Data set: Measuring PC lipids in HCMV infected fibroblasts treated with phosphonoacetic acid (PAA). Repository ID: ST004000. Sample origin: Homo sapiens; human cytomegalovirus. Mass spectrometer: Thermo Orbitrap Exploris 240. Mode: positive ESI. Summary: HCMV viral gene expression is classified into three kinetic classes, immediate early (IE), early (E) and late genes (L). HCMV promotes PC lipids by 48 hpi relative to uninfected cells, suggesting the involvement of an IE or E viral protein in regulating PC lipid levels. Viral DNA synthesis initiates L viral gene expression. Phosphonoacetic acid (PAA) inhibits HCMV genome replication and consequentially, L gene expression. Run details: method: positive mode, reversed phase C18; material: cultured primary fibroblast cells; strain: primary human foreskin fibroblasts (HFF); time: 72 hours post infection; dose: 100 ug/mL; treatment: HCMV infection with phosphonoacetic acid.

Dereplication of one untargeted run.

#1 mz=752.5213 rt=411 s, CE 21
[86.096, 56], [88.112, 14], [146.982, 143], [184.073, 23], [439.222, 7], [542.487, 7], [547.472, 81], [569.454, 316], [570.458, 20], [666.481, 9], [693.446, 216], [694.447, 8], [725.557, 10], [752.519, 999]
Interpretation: The ion is C40H76NNaO8P+. Class: Glycerophospholipids.
Annotated peaks: 86.096 C5H12N+ | 88.112 C5H14N+ | 146.982 C2H5NaO4P+ | 547.472 C35H63O4+ | 693.446 C37H67NaO8P+ loss of C3H9N | 752.519 precursor

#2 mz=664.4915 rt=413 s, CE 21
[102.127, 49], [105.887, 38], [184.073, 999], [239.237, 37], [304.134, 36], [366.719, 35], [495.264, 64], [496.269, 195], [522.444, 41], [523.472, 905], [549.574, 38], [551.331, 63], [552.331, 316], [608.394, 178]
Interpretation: The ion is C35H71NO8P+. Class: Glycerophospholipids.
Annotated peaks: 102.127 C6H16N+ | 184.073 C5H15NO4P+ | 523.472 C33H63O4+ loss of C2H8NO4P

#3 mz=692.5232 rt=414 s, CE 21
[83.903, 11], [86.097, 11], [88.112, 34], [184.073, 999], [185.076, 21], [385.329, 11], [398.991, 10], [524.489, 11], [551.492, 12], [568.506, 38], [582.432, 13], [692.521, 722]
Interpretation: Fragments are those of a phosphatidylcholine. Mass fits PC 29:0, C37H74NO8P, as [M+H]+. Sum composition; the individual chains are not resolved.
Annotated peaks: 184.073 C5H15NO4P+ | 692.521 precursor

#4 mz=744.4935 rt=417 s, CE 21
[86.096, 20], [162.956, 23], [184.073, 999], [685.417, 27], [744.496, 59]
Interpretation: The ion is C41H72NNaO7P+. Class: Glycerophospholipids. This ion alone may not settle the call.

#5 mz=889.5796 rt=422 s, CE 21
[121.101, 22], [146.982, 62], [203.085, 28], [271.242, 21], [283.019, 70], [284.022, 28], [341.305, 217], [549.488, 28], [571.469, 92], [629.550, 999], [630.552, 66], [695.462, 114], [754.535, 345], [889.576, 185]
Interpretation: Likely formula C47H85O13P ([M+H]+, ion C47H86O13P+). Class: Glycerophospholipids.
Annotated peaks: 341.305 C21H41O3+ | 629.550 C41H73O4+ | 889.576 precursor

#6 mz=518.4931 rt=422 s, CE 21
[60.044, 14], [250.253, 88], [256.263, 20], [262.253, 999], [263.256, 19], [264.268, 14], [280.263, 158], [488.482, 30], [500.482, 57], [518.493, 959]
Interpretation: The ion is C34H64NO2+. Class: Sphingolipids.
Annotated peaks: 250.253 C17H32N+ | 262.253 C18H32N+ | 280.263 C18H34NO+ | 500.482 C34H62NO+ loss of H2O | 518.493 precursor

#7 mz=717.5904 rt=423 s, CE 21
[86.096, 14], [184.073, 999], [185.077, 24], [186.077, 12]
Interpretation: Likely formula C40H81N2O6P ([M+H]+, ion C40H82N2O6P+). Class: Sphingolipids.
Annotated peaks: 184.073 C5H15NO4P+

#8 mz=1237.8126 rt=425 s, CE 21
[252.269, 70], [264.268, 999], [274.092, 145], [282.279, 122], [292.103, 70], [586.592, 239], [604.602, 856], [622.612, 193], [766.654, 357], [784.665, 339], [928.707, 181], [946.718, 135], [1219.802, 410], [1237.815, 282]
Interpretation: Likely formula C63H116N2O21 ([M+H]+, ion C63H117N2O21+). Class: Sphingolipids.
Possible structures for C63H116N2O21 [M+H]+ (probability): 45% GM3 d18:1/22:0, CCCCCCCCCCCCCC=CC(O)C(COC1OC(CO)C(OC2OC(CO)C(O)C(OC3(C(=O)O)CC(O)C(NC(C)=O)C(C(O)C(O)CO)O3)C2O)C(O)C1O)NC(=O)CCCCCCCCCCCCCCCCCCCCC | 55% other
Annotated peaks: 252.269 C17H34N+ | 264.268 C18H34N+ | 274.092 C11H16NO7+ | 282.279 C18H36NO+ | 292.103 C11H18NO8+ | 766.654 C46H88NO7+ | 784.665 C46H90NO8+ | 928.707 C52H98NO12+ | 946.718 C52H100NO13+ | 1219.802 C63H115N2O20+ loss of H2O | 1237.815 precursor
